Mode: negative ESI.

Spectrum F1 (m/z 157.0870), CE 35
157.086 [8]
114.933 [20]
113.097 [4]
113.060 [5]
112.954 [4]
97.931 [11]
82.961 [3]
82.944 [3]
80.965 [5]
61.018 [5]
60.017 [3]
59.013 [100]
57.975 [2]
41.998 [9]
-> Likely formula C8H14O3 ([M-H]-, ion C8H13O3-). (p = 0.97). Eluted at 1.6 min.
Structure candidates for C8H14O3 [M-H]-, most likely first: 4-hydroxy-5-(2-methylpropyl)oxolan-2-one, CC(C)CC1OC(=O)CC1O 0.06 | (1-hydroxycyclohexyl)acetic acid, O=C(O)CC1(O)CCCCC1 0.04 | something else 0.90
Peak formulas, by exact mass: 157.086 C8H13O3- (precursor) | 113.097 C7H13O- | 113.060 C6H9O2- | 59.013 C2H3O2-

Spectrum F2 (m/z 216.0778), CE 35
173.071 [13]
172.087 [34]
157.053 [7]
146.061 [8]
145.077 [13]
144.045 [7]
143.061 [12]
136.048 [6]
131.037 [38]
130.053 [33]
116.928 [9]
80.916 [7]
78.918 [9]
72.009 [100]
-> Tentative composition C11H10N3O2-. (p = 0.86). Eluted at 2.3 min.
Peak formulas, by exact mass: 173.071 C10H9N2O- | 172.087 C10H10N3- | 146.061 C9H8NO- | 145.077 C9H9N2- | 144.045 C9H6NO- | 143.061 C9H7N2- | 131.037 C8H5NO-• | 130.053 C8H6N2-• | 72.009 C2H2NO2-

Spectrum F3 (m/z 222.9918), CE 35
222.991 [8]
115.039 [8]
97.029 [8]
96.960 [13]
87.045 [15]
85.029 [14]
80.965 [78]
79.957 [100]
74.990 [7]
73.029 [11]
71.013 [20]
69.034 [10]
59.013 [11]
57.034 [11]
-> Likely formula C6H8O7S ([M-H]-, ion C6H7O7S-). (p = 0.99). Eluted at 2.0 min.
Peak formulas, by exact mass: 222.991 C6H7O7S- (precursor) | 115.039 C5H7O3- | 97.029 C5H5O2- | 96.960 HO4S- | 87.045 C4H7O2- | 85.029 C4H5O2- | 80.965 HO3S- | 74.990 C2H3OS- | 73.029 C3H5O2- | 71.013 C3H3O2- | 69.034 C4H5O- | 59.013 C2H3O2- | 57.034 C3H5O-

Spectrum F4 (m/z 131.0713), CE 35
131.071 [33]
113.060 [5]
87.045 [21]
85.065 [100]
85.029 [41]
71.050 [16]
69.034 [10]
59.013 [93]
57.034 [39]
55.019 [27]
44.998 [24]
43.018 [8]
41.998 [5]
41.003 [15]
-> The ion is C6H11O3-. (p = 1.00). Eluted at 2.8 min.
Peak formulas, by exact mass: 131.071 C6H11O3- (precursor) | 113.060 C6H9O2- | 87.045 C4H7O2- | 85.065 C5H9O- | 85.029 C4H5O2- | 71.050 C4H7O- | 69.034 C4H5O- | 59.013 C2H3O2- | 57.034 C3H5O- | 55.019 C3H3O- | 44.998 CHO2- | 43.018 C2H3O- | 41.003 C2HO-

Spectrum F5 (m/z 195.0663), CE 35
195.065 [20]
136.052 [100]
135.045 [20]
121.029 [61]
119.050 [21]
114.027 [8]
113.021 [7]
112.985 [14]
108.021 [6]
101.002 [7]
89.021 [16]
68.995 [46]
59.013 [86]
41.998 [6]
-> The ion is C10H11O4-. Class: Phenylpropanoic acids. (p = 1.00). Eluted at 1.7 min.
Peak formulas, by exact mass: 195.065 C10H11O4- (precursor) | 136.052 C8H8O2-• | 135.045 C8H7O2- | 121.029 C7H5O2- | 119.050 C8H7O- | 59.013 C2H3O2-

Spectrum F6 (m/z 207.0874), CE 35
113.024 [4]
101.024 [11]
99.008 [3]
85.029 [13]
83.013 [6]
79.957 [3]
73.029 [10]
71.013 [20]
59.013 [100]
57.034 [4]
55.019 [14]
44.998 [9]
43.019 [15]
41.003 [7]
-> Likely formula C8H16O6 ([M-H]-, ion C8H15O6-). Class: Organooxygen compounds. (p = 0.97). Eluted at 3.4 min.
Structure candidates for C8H16O6 [M-H]-, most likely first: Eleutheroside C, CCOC1OC(CO)C(O)C(O)C1O 0.34 | Ethyl beta-d-galactofuranoside, CCOC1OC(C(O)CO)C(O)C1O 0.05 | 6-ethoxy-2,3,4,5-tetrahydroxyhexanal, CCOCC(O)C(O)C(O)C(O)C=O 0.04 | something else 0.57
Peak formulas, by exact mass: 113.024 C5H5O3- | 101.024 C4H5O3- | 85.029 C4H5O2- | 83.013 C4H3O2- | 73.029 C3H5O2- | 71.013 C3H3O2- | 59.013 C2H3O2- | 57.034 C3H5O- | 55.019 C3H3O- | 44.998 CHO2- | 43.019 C2H3O- | 41.003 C2HO-

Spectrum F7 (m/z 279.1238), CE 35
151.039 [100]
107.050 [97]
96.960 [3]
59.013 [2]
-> Likely formula C15H20O5 ([M-H]-, ion C15H19O5-). Class: Benzene and substituted derivatives. (p = 0.99). Eluted at 2.3 min.
Structure candidates for C15H20O5 [M-H]-, most likely first: 3-(4-carboxy-4-methylpentoxy)-4-methylbenzoic acid, Cc1ccc(C(=O)O)cc1OCCCC(C)(C)C(=O)O 0.28 | something else 0.72
Peak formulas, by exact mass: 151.039 C8H7O3- | 107.050 C7H7O-

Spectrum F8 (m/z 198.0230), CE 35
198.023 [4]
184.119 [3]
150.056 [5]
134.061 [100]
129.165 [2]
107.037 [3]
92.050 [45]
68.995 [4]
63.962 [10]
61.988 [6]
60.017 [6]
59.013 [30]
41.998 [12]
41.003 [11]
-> The ion is C8H8NO3S-. Class: Benzene and substituted derivatives. (p = 1.00). Eluted at 1.7 min.
Peak formulas, by exact mass: 198.023 C8H8NO3S- (precursor) | 150.056 C8H8NO2- | 134.061 C8H8NO- | 92.050 C6H6N- | 59.013 C2H3O2- | 41.998 CNO- | 41.003 C2HO-

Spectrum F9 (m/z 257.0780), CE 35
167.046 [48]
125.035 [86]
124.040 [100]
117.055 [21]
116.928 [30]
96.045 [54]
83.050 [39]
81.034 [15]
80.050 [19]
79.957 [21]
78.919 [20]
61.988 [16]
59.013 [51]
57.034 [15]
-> The ion is C10H13N2O6-. Class: Pyrimidine nucleosides. (p = 1.00). Eluted at 3.4 min.
Peak formulas, by exact mass: 167.046 C7H7N2O3- | 125.035 C5H5N2O2- | 124.040 C6H6NO2- | 117.055 C5H9O3- | 96.045 C5H6NO- | 83.050 C5H7O- | 81.034 C5H5O- | 80.050 C5H6N- | 59.013 C2H3O2- | 57.034 C3H5O-

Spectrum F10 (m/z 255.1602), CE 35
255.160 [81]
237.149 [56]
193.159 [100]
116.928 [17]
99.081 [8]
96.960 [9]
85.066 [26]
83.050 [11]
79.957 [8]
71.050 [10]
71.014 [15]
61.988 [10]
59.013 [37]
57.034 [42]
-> The ion is C14H23O4-. (p = 1.00). Eluted at 2.0 min.
Peak formulas, by exact mass: 255.160 C14H23O4- (precursor) | 237.149 C14H21O3- | 193.159 C13H21O- | 99.081 C6H11O- | 85.066 C5H9O- | 83.050 C5H7O- | 71.050 C4H7O- | 71.014 C3H3O2- | 59.013 C2H3O2- | 57.034 C3H5O-

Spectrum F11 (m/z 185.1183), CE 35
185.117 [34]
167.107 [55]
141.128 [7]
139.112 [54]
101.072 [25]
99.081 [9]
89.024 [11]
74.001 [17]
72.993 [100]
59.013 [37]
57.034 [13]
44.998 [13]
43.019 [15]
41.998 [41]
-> The ion is C10H17O3-. (p = 1.00). Eluted at 1.7 min.
Peak formulas, by exact mass: 185.117 C10H17O3- (precursor) | 167.107 C10H15O2- | 141.128 C9H17O- | 139.112 C9H15O- | 99.081 C6H11O- | 89.024 C3H5O3- | 72.993 C2HO3- | 59.013 C2H3O2- | 57.034 C3H5O- | 44.998 CHO2- | 43.019 C2H3O-

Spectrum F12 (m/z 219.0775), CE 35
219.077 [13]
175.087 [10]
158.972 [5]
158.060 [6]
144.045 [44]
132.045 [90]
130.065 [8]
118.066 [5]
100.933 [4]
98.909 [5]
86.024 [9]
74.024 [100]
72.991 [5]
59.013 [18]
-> The ion is C11H11N2O3-. Class: Indoles and derivatives. (p = 1.00). Eluted at 2.0 min.
Peak formulas, by exact mass: 219.077 C11H11N2O3- (precursor) | 175.087 C10H11N2O- | 158.060 C10H8NO- | 144.045 C9H6NO- | 132.045 C8H6NO- | 130.065 C9H8N- | 118.066 C8H8N- | 86.024 C3H4NO2- | 74.024 C2H4NO2- | 59.013 C2H3O2-

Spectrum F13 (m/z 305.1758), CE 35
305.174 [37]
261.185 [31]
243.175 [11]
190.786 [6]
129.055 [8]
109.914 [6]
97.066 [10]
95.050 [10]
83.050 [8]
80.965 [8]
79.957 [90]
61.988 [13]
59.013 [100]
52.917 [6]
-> The ion is C18H25O4-. (p = 0.90). Eluted at 1.6 min.
Peak formulas, by exact mass: 305.174 C18H25O4- (precursor) | 261.185 C17H25O2- | 243.175 C17H23O- | 129.055 C6H9O3- | 97.066 C6H9O- | 95.050 C6H7O- | 83.050 C5H7O- | 59.013 C2H3O2-

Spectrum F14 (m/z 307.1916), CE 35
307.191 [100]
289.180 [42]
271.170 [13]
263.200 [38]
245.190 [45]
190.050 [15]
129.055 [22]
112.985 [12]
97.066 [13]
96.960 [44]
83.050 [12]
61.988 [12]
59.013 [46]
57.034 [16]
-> The ion is C18H27O4-. (p = 1.00). Eluted at 1.6 min.
Peak formulas, by exact mass: 307.191 C18H27O4- (precursor) | 289.180 C18H25O3- | 263.200 C17H27O2- | 245.190 C17H25O- | 129.055 C6H9O3- | 97.066 C6H9O- | 83.050 C5H7O- | 59.013 C2H3O2- | 57.034 C3H5O-

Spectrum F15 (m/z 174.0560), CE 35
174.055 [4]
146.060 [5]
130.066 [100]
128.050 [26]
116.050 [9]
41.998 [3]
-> The ion is C10H8NO2-. Class: Indoles and derivatives. (p = 1.00). Eluted at 1.7 min.
Peak formulas, by exact mass: 174.055 C10H8NO2- (precursor) | 146.060 C9H8NO- | 130.066 C9H8N- | 128.050 C9H6N- | 116.050 C8H6N-

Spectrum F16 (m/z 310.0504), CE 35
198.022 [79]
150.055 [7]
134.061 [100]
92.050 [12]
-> Likely formula C12H13N3O5S ([M-H]-, ion C12H12N3O5S-). Class: Benzene and substituted derivatives. (p = 0.99). Eluted at 1.8 min.
Structure candidates for C12H13N3O5S [M-H]-, most likely first: N4-acetyl-5-hydroxysulfamethoxazole*, CC(=O)Nc1ccc(S(=O)(=O)Nc2cc(CO)on2)cc1 0.32 | COc1cc(NS(=O)(=O)c2ccc(NC(C)=O)cc2)no1 (in silico) 0.03 | something else 0.65
Peak formulas, by exact mass: 198.022 C8H8NO3S- | 150.055 C8H8NO2- | 134.061 C8H8NO- | 92.050 C6H6N-

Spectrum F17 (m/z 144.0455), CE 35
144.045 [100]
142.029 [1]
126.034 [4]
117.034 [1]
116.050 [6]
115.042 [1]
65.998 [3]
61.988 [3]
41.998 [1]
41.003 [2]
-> The ion is C9H6NO-. (p = 1.00). Eluted at 1.8 min.
Peak formulas, by exact mass: 144.045 C9H6NO- (precursor) | 117.034 C8H5O- | 116.050 C8H6N- | 115.042 C8H5N-• | 65.998 C3NO- | 41.998 CNO- | 41.003 C2HO-

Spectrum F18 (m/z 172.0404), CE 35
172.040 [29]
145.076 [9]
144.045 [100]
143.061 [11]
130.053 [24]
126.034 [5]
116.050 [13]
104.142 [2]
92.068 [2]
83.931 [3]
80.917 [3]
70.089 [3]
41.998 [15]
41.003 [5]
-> Likely formula C10H7NO2 ([M-H]-, ion C10H6NO2-). (p = 0.99). Eluted at 2.1 min.
Structure candidates for C10H7NO2 [M-H]-, most likely first: N-Phenylmaleimide, O=C1C=CC(=O)N1c1ccccc1 0.11 | 2-(2-oxo-1H-indol-3-ylidene)acetaldehyde, O=CC=C1C(=O)Nc2ccccc21 0.04 | 2-oxo-1H-quinoline-4-carbaldehyde, O=Cc1cc(=O)[nH]c2ccccc12 0.03 | O=Cc1cc2ccccc2[nH]c1=O 0.03 | something else 0.79
Peak formulas, by exact mass: 172.040 C10H6NO2- (precursor) | 144.045 C9H6NO- | 116.050 C8H6N- | 41.998 CNO- | 41.003 C2HO-

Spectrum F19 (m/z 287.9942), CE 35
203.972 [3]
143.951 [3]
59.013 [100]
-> No confident match or formula. Eluted at 2.8 min.

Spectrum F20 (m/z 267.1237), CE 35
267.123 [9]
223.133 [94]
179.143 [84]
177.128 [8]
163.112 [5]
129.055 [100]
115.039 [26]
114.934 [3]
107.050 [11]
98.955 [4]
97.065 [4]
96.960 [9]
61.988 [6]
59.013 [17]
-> Likely formula C14H20O5 ([M-H]-, ion C14H19O5-). (p = 0.99). Eluted at 2.0 min.
Structure candidates for C14H20O5 [M-H]-, most likely first: CCCCCc1oc(CCC(=O)O)c(C(=O)O)c1C 0.43 | 2-(2-carboxyethyl)-4,5-dipropylfuran-3-carboxylic acid, CCCc1oc(CCC(=O)O)c(C(=O)O)c1CCC 0.04 | something else 0.53
Peak formulas, by exact mass: 267.123 C14H19O5- (precursor) | 223.133 C13H19O3- | 179.143 C12H19O- | 177.128 C12H17O- | 163.112 C11H15O- | 129.055 C6H9O3- | 115.039 C5H7O3- | 107.050 C7H7O- | 97.065 C6H9O- | 59.013 C2H3O2-

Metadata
Source: Homo sapiens
Acquired on: Thermo Orbitrap Fusion Lumos Tribrid
Preparation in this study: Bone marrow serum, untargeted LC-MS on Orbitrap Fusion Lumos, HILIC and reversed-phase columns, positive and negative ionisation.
Time: day 28 after CAR T infusion
Material: bone marrow serum
Method: HILIC negative
Treatment: CD19 CAR T cell therapy
Clinical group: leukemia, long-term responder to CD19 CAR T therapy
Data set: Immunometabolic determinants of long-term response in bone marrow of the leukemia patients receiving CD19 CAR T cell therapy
